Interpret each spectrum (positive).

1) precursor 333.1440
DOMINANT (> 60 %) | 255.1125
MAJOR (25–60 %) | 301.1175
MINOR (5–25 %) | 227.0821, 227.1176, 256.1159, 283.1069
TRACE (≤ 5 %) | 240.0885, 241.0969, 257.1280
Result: Ion C17H21N2O5+, likely [M+H]+ of C17H20N2O5; structure open. Eluted at 208 s.
Peaks: m/z 227.0821 C13H11N2O2+; m/z 227.1176 C14H15N2O+; m/z 241.0969 C14H13N2O2+; m/z 255.1125 C15H15N2O2+; m/z 257.1280 C15H17N2O2+; m/z 283.1069 C16H15N2O3+; m/z 301.1175 C16H17N2O4+

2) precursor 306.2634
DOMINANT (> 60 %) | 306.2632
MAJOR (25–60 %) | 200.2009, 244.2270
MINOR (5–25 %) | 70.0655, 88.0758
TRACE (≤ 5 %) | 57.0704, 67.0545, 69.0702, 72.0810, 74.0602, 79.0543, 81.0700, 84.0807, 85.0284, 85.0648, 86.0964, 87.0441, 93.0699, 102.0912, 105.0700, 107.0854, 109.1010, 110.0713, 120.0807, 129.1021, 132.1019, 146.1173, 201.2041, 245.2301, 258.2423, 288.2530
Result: Composition C16H36NO4+; not identified further. Eluted at 225 s.
Peaks: m/z 57.0704 C4H9+; m/z 67.0545 C5H7+; m/z 69.0702 C5H9+; m/z 70.0655 C4H8N+; m/z 72.0810 C4H10N+; m/z 74.0602 C3H8NO+; m/z 79.0543 C6H7+; m/z 81.0700 C6H9+; m/z 84.0807 C5H10N+; m/z 85.0284 C4H5O2+; m/z 85.0648 C5H9O+; m/z 86.0964 C5H12N+; m/z 87.0441 C4H7O2+; m/z 88.0758 C4H10NO+; m/z 93.0699 C7H9+; m/z 102.0912 C5H12NO+; m/z 105.0700 C8H9+; m/z 107.0854 C8H11+; m/z 109.1010 C8H13+; m/z 120.0807 C8H10N+; m/z 132.1019 C6H14NO2+; m/z 146.1173 C7H16NO2+; m/z 200.2009 C12H26NO+; m/z 244.2270 C14H30NO2+; m/z 258.2423 C15H32NO2+; m/z 288.2530 C16H34NO3+; m/z 306.2632 C16H36NO4+ (precursor)

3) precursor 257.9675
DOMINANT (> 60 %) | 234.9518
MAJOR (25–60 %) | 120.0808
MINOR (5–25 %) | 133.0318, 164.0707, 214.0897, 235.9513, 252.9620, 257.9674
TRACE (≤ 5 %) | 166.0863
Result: Unassigned. Eluted at 226 s.

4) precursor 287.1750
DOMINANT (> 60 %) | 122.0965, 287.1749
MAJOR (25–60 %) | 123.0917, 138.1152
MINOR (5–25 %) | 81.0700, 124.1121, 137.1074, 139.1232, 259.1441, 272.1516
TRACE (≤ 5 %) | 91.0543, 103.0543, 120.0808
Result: Ion C17H23N2O2+, likely [M+H]+ of C17H22N2O2; structure open. Eluted at 226 s.
Peaks: m/z 81.0700 C6H9+; m/z 91.0543 C7H7+; m/z 103.0543 C8H7+; m/z 120.0808 C8H10N+; m/z 122.0965 C8H12N+; m/z 123.0917 C7H11N2+; m/z 124.1121 C8H14N+; m/z 137.1074 C8H13N2+; m/z 139.1232 C8H15N2+; m/z 259.1441 C15H19N2O2+; m/z 287.1749 C17H23N2O2+ (precursor)

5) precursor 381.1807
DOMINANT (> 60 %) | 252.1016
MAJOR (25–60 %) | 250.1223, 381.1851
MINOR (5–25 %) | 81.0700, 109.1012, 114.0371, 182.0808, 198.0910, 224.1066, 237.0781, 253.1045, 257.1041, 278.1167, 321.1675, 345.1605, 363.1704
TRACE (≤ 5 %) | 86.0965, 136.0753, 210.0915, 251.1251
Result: Ion C22H25N2O4+, likely [M+H]+ of C22H24N2O4; structure open. Eluted at 246 s.
Peaks: m/z 81.0700 C6H9+; m/z 86.0965 C5H12N+; m/z 109.1012 C8H13+; m/z 136.0753 C8H10NO+; m/z 182.0808 C9H12NO3+; m/z 198.0910 C13H12NO+; m/z 210.0915 C14H12NO+; m/z 224.1066 C15H14NO+; m/z 237.0781 C15H11NO2+•; m/z 250.1223 C17H16NO+; m/z 252.1016 C16H14NO2+; m/z 278.1167 C18H16NO2+; m/z 345.1605 C22H21N2O2+; m/z 363.1704 C22H23N2O3+; m/z 381.1851 C22H25N2O4+ (precursor)
Possible structures for C22H24N2O4 [M+H]+ (probability): 0.07 COc1ccc2c(c1)N1C(=O)CC3OCC=C4CN5CCC26C1C3C4CC56O; 0.04 COc1ccc2c(c1)C13CCN4CC5=CCOC6CC(=O)N2C1C6C5CC43O; 0.89 other

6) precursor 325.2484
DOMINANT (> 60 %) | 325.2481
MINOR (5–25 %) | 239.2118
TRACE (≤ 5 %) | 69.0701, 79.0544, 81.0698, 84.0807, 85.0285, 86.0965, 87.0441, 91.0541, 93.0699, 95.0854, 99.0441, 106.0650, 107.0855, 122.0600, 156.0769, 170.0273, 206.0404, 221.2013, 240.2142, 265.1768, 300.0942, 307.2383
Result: Composition C18H33N2O3+; not identified further. Eluted at 251 s.
Peaks: m/z 69.0701 C5H9+; m/z 79.0544 C6H7+; m/z 81.0698 C6H9+; m/z 84.0807 C5H10N+; m/z 85.0285 C4H5O2+; m/z 86.0965 C5H12N+; m/z 87.0441 C4H7O2+; m/z 91.0541 C7H7+; m/z 93.0699 C7H9+; m/z 95.0854 C7H11+; m/z 99.0441 C5H7O2+; m/z 106.0650 C7H8N+; m/z 107.0855 C8H11+; m/z 122.0600 C7H8NO+; m/z 221.2013 C14H25N2+; m/z 239.2118 C14H27N2O+; m/z 307.2383 C18H31N2O2+; m/z 325.2481 C18H33N2O3+ (precursor)

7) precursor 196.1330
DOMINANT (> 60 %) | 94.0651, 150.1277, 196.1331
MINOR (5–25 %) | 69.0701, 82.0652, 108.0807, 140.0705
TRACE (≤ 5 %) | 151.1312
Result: Composition C11H18NO2+; not identified further. Eluted at 254 s.
Peaks: m/z 69.0701 C5H9+; m/z 82.0652 C5H8N+; m/z 94.0651 C6H8N+; m/z 108.0807 C7H10N+; m/z 140.0705 C7H10NO2+; m/z 150.1277 C10H16N+; m/z 196.1331 C11H18NO2+ (precursor)

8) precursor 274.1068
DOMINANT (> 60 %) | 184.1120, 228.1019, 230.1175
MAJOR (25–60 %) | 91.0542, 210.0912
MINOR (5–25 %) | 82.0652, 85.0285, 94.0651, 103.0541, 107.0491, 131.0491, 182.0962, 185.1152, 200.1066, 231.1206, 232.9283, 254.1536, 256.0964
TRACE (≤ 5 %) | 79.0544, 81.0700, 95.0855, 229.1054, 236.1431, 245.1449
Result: Composition C15H16NO4+; not identified further. Eluted at 261 s.
Peaks: m/z 79.0544 C6H7+; m/z 81.0700 C6H9+; m/z 82.0652 C5H8N+; m/z 85.0285 C4H5O2+; m/z 91.0542 C7H7+; m/z 94.0651 C6H8N+; m/z 95.0855 C7H11+; m/z 103.0541 C8H7+; m/z 107.0491 C7H7O+; m/z 131.0491 C9H7O+; m/z 182.0962 C13H12N+; m/z 184.1120 C13H14N+; m/z 200.1066 C13H14NO+; m/z 210.0912 C14H12NO+; m/z 228.1019 C14H14NO2+; m/z 230.1175 C14H16NO2+; m/z 256.0964 C15H14NO3+

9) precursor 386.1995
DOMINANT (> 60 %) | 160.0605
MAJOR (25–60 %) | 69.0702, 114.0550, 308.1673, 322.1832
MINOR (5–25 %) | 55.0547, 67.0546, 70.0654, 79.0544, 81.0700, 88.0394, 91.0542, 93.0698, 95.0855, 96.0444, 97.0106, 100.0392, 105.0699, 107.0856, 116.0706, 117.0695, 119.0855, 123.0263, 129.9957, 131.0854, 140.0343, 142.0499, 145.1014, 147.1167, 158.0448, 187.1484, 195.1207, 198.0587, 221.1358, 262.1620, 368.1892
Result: Ion formula probably C19H32NO5S+. Eluted at 266 s.
Peaks: m/z 55.0547 C4H7+; m/z 67.0546 C5H7+; m/z 69.0702 C5H9+; m/z 70.0654 C4H8N+; m/z 79.0544 C6H7+; m/z 81.0700 C6H9+; m/z 88.0394 C3H6NO2+; m/z 91.0542 C7H7+; m/z 93.0698 C7H9+; m/z 95.0855 C7H11+; m/z 96.0444 C5H6NO+; m/z 97.0106 C5H5S+; m/z 100.0392 C4H6NO2+; m/z 105.0699 C8H9+; m/z 107.0856 C8H11+; m/z 114.0550 C5H8NO2+; m/z 116.0706 C5H10NO2+; m/z 117.0695 C9H9+; m/z 119.0855 C9H11+; m/z 123.0263 C7H7S+; m/z 129.9957 C4H4NO2S+; m/z 131.0854 C10H11+; m/z 140.0343 C6H6NO3+; m/z 142.0499 C6H8NO3+; m/z 145.1014 C11H13+; m/z 147.1167 C11H15+; m/z 158.0448 C6H8NO4+; m/z 160.0605 C6H10NO4+; m/z 187.1484 C14H19+; m/z 195.1207 C12H19S+; m/z 198.0587 C9H12NO2S+; m/z 262.1620 C16H24NS+; m/z 308.1673 C17H26NO2S+; m/z 322.1832 C18H28NO2S+; m/z 368.1892 C19H30NO4S+

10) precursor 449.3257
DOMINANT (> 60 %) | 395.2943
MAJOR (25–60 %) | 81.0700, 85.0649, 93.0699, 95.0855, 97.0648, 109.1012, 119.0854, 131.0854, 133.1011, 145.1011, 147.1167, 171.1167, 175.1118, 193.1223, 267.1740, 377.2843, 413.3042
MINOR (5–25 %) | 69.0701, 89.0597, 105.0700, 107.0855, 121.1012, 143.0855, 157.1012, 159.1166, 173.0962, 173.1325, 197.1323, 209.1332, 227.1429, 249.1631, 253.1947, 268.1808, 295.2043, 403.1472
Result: Composition C27H45O5+; not identified further. Likely class: Steroids and steroid derivatives. Eluted at 268 s.
Peaks: m/z 69.0701 C5H9+; m/z 81.0700 C6H9+; m/z 85.0649 C5H9O+; m/z 93.0699 C7H9+; m/z 95.0855 C7H11+; m/z 97.0648 C6H9O+; m/z 105.0700 C8H9+; m/z 107.0855 C8H11+; m/z 109.1012 C8H13+; m/z 119.0854 C9H11+; m/z 121.1012 C9H13+; m/z 131.0854 C10H11+; m/z 143.0855 C11H11+; m/z 145.1011 C11H13+; m/z 147.1167 C11H15+; m/z 157.1012 C12H13+; m/z 159.1166 C12H15+; m/z 171.1167 C13H15+; m/z 173.0962 C12H13O+; m/z 173.1325 C13H17+; m/z 175.1118 C12H15O+; m/z 193.1223 C12H17O2+; m/z 197.1323 C15H17+; m/z 209.1332 C16H17+; m/z 227.1429 C16H19O+; m/z 377.2843 C27H37O+; m/z 395.2943 C27H39O2+; m/z 413.3042 C27H41O3+

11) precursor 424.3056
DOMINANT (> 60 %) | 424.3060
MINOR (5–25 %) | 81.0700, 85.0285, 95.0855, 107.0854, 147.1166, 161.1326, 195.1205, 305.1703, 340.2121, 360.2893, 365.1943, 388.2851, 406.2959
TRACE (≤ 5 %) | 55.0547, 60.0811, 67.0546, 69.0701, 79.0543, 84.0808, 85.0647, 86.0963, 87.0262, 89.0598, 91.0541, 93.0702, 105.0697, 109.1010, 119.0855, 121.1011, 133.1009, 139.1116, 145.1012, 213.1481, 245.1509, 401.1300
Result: acylcarnitine; CAR 17:3;O; C24H41NO5; [M+H]+. Eluted at 268 s.
Peaks: m/z 55.0547 C4H7+; m/z 60.0811 C3H10N+; m/z 67.0546 C5H7+; m/z 69.0701 C5H9+; m/z 79.0543 C6H7+; m/z 81.0700 C6H9+; m/z 84.0808 C5H10N+; m/z 85.0285 C4H5O2+; m/z 85.0647 C5H9O+; m/z 86.0963 C5H12N+; m/z 91.0541 C7H7+; m/z 93.0702 C7H9+; m/z 95.0855 C7H11+; m/z 105.0697 C8H9+; m/z 107.0854 C8H11+; m/z 109.1010 C8H13+; m/z 119.0855 C9H11+; m/z 121.1011 C9H13+; m/z 139.1116 C9H15O+; m/z 145.1012 C11H13+; m/z 147.1166 C11H15+; m/z 161.1326 C12H17+; m/z 213.1481 C12H21O3+; m/z 340.2121 C18H30NO5+; m/z 360.2893 C23H38NO2+; m/z 388.2851 C24H38NO3+; m/z 406.2959 C24H40NO4+; m/z 424.3060 C24H42NO5+ (precursor)

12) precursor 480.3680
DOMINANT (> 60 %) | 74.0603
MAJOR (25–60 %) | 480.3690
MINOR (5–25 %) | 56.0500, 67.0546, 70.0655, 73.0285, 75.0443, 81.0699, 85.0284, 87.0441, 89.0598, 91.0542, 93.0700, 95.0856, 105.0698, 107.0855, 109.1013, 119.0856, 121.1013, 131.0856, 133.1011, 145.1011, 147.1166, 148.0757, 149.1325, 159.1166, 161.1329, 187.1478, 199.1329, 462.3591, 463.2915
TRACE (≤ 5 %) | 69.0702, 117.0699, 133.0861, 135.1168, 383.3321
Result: Ion C28H50NO5+, likely [M+H]+ of C28H49NO5; structure open. Likely class: Steroids and steroid derivatives. Eluted at 273 s.
Peaks: m/z 56.0500 C3H6N+; m/z 67.0546 C5H7+; m/z 69.0702 C5H9+; m/z 70.0655 C4H8N+; m/z 73.0285 C3H5O2+; m/z 74.0603 C3H8NO+; m/z 75.0443 C3H7O2+; m/z 81.0699 C6H9+; m/z 85.0284 C4H5O2+; m/z 87.0441 C4H7O2+; m/z 91.0542 C7H7+; m/z 93.0700 C7H9+; m/z 95.0856 C7H11+; m/z 105.0698 C8H9+; m/z 107.0855 C8H11+; m/z 109.1013 C8H13+; m/z 117.0699 C9H9+; m/z 119.0856 C9H11+; m/z 121.1013 C9H13+; m/z 131.0856 C10H11+; m/z 135.1168 C10H15+; m/z 145.1011 C11H13+; m/z 147.1166 C11H15+; m/z 148.0757 C9H10NO+; m/z 149.1325 C11H17+; m/z 159.1166 C12H15+; m/z 161.1329 C12H17+; m/z 187.1478 C14H19+; m/z 199.1329 C11H19O3+; m/z 383.3321 C27H43O+; m/z 462.3591 C28H48NO4+; m/z 480.3690 C28H50NO5+ (precursor)

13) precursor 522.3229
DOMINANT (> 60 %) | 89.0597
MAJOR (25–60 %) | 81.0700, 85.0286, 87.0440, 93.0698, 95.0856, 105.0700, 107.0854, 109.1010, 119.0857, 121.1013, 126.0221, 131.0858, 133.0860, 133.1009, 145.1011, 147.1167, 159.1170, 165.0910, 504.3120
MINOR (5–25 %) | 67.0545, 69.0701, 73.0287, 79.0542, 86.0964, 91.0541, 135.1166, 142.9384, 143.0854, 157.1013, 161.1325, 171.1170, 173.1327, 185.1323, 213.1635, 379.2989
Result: Ion formula probably C29H48NO5S+. Eluted at 274 s.
Peaks: m/z 67.0545 C5H7+; m/z 69.0701 C5H9+; m/z 73.0287 C3H5O2+; m/z 79.0542 C6H7+; m/z 81.0700 C6H9+; m/z 85.0286 C4H5O2+; m/z 86.0964 C5H12N+; m/z 87.0440 C4H7O2+; m/z 91.0541 C7H7+; m/z 93.0698 C7H9+; m/z 95.0856 C7H11+; m/z 105.0700 C8H9+; m/z 107.0854 C8H11+; m/z 109.1010 C8H13+; m/z 119.0857 C9H11+; m/z 121.1013 C9H13+; m/z 126.0221 C2H8NO3S+; m/z 131.0858 C10H11+; m/z 135.1166 C10H15+; m/z 143.0854 C11H11+; m/z 145.1011 C11H13+; m/z 147.1167 C11H15+; m/z 157.1013 C12H13+; m/z 159.1170 C12H15+; m/z 161.1325 C12H17+; m/z 165.0910 C10H13O2+; m/z 171.1170 C13H15+; m/z 173.1327 C13H17+; m/z 185.1323 C14H17+; m/z 213.1635 C16H21+; m/z 379.2989 C27H39O+; m/z 504.3120 C29H46NO4S+

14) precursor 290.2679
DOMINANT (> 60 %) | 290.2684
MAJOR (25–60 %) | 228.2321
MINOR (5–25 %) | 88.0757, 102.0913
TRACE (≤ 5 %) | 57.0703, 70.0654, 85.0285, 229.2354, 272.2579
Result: Composition C16H36NO3+; not identified further. Likely class: Organonitrogen compounds. Eluted at 279 s.
Peaks: m/z 57.0703 C4H9+; m/z 70.0654 C4H8N+; m/z 85.0285 C4H5O2+; m/z 88.0757 C4H10NO+; m/z 102.0913 C5H12NO+; m/z 228.2321 C14H30NO+; m/z 272.2579 C16H34NO2+; m/z 290.2684 C16H36NO3+ (precursor)

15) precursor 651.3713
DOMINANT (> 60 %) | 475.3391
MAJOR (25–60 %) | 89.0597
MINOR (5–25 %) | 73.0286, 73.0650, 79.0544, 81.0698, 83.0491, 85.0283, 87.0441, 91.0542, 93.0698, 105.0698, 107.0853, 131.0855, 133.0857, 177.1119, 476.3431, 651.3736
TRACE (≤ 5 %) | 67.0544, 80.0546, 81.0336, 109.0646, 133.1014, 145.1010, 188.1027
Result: Ion C33H56NaO11+, likely [M+Na]+ of C33H56O11; structure open. Likely class: Steroids and steroid derivatives. This ion alone may not settle the call. Eluted at 282 s.
Peaks: m/z 67.0544 C5H7+; m/z 73.0286 C3H5O2+; m/z 73.0650 C4H9O+; m/z 79.0544 C6H7+; m/z 81.0336 C5H5O+; m/z 81.0698 C6H9+; m/z 83.0491 C5H7O+; m/z 85.0283 C4H5O2+; m/z 87.0441 C4H7O2+; m/z 89.0597 C4H9O2+; m/z 91.0542 C7H7+; m/z 93.0698 C7H9+; m/z 105.0698 C8H9+; m/z 107.0853 C8H11+; m/z 109.0646 C7H9O+; m/z 131.0855 C10H11+; m/z 145.1010 C11H13+; m/z 177.1119 C8H17O4+; m/z 475.3391 C27H48NaO5+; m/z 651.3736 C33H56NaO11+ (precursor)

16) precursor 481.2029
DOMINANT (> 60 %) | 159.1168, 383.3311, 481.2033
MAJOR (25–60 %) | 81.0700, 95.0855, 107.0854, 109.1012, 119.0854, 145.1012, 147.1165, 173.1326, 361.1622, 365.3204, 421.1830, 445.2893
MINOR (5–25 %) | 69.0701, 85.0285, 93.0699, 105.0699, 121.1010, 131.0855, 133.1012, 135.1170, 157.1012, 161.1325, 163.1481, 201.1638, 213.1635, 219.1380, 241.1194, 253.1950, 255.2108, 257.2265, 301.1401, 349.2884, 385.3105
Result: Ion C22H34NaO10+, likely [M+Na]+ of C22H34O10; structure open. Eluted at 288 s.
Peaks: m/z 69.0701 C5H9+; m/z 81.0700 C6H9+; m/z 85.0285 C4H5O2+; m/z 93.0699 C7H9+; m/z 95.0855 C7H11+; m/z 105.0699 C8H9+; m/z 107.0854 C8H11+; m/z 109.1012 C8H13+; m/z 119.0854 C9H11+; m/z 121.1010 C9H13+; m/z 131.0855 C10H11+; m/z 135.1170 C10H15+; m/z 145.1012 C11H13+; m/z 147.1165 C11H15+; m/z 157.1012 C12H13+; m/z 159.1168 C12H15+; m/z 161.1325 C12H17+; m/z 163.1481 C12H19+; m/z 173.1326 C13H17+; m/z 201.1638 C15H21+; m/z 213.1635 C16H21+; m/z 219.1380 C14H19O2+; m/z 241.1194 C14H18NaO2+; m/z 253.1950 C19H25+; m/z 255.2108 C19H27+; m/z 257.2265 C19H29+; m/z 301.1401 C16H22NaO4+; m/z 361.1622 C18H26NaO6+; m/z 421.1830 C20H30NaO8+; m/z 481.2033 C22H34NaO10+ (precursor)

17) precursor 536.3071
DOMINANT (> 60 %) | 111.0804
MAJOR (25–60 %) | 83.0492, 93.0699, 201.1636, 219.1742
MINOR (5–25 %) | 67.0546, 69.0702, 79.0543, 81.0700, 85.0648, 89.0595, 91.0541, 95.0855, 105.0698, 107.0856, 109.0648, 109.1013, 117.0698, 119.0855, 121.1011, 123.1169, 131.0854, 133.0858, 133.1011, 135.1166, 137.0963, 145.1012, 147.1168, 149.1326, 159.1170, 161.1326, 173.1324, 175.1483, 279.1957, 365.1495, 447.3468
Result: Ion C25H46NO11+, likely [M+NH4]+ of C25H42O11; structure open. Eluted at 309 s.
Peaks: m/z 67.0546 C5H7+; m/z 69.0702 C5H9+; m/z 79.0543 C6H7+; m/z 81.0700 C6H9+; m/z 83.0492 C5H7O+; m/z 85.0648 C5H9O+; m/z 89.0595 C4H9O2+; m/z 91.0541 C7H7+; m/z 93.0699 C7H9+; m/z 95.0855 C7H11+; m/z 105.0698 C8H9+; m/z 107.0856 C8H11+; m/z 109.0648 C7H9O+; m/z 109.1013 C8H13+; m/z 111.0804 C7H11O+; m/z 117.0698 C9H9+; m/z 119.0855 C9H11+; m/z 121.1011 C9H13+; m/z 123.1169 C9H15+; m/z 131.0854 C10H11+; m/z 135.1166 C10H15+; m/z 137.0963 C9H13O+; m/z 145.1012 C11H13+; m/z 147.1168 C11H15+; m/z 149.1326 C11H17+; m/z 159.1170 C12H15+; m/z 161.1326 C12H17+; m/z 173.1324 C13H17+; m/z 175.1483 C13H19+; m/z 201.1636 C15H21+; m/z 219.1742 C15H23O+; m/z 279.1957 C17H27O3+

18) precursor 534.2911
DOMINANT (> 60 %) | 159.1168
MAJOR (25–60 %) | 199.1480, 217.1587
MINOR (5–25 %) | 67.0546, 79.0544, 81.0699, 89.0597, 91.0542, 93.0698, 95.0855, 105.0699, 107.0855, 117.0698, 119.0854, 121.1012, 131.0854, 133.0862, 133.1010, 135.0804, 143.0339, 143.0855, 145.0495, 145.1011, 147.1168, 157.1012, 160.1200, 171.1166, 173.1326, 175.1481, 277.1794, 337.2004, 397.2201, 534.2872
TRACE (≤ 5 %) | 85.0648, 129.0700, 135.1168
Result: Ion C25H44NO11+, likely [M+NH4]+ of C25H40O11; structure open. Eluted at 312 s.
Peaks: m/z 67.0546 C5H7+; m/z 79.0544 C6H7+; m/z 81.0699 C6H9+; m/z 85.0648 C5H9O+; m/z 89.0597 C4H9O2+; m/z 91.0542 C7H7+; m/z 93.0698 C7H9+; m/z 95.0855 C7H11+; m/z 105.0699 C8H9+; m/z 107.0855 C8H11+; m/z 117.0698 C9H9+; m/z 119.0854 C9H11+; m/z 121.1012 C9H13+; m/z 129.0700 C10H9+; m/z 131.0854 C10H11+; m/z 135.0804 C9H11O+; m/z 135.1168 C10H15+; m/z 143.0339 C6H7O4+; m/z 143.0855 C11H11+; m/z 145.0495 C6H9O4+; m/z 145.1011 C11H13+; m/z 147.1168 C11H15+; m/z 157.1012 C12H13+; m/z 159.1168 C12H15+; m/z 171.1166 C13H15+; m/z 173.1326 C13H17+; m/z 175.1481 C13H19+; m/z 199.1480 C15H19+; m/z 217.1587 C15H21O+; m/z 277.1794 C17H25O3+; m/z 337.2004 C19H29O5+; m/z 397.2201 C21H33O7+; m/z 534.2872 C25H44NO11+ (precursor)

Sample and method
Organism: Homo sapiens
Acquired on: Q Exactive
Study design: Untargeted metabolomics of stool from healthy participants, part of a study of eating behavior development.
Extract: ethanol-water (9:1)
Method: C18 RP-UHPLC, Q Exactive, positive mode
Clinical group: healthy
Material: stool
Project: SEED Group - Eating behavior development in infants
Tags: Metabolomics
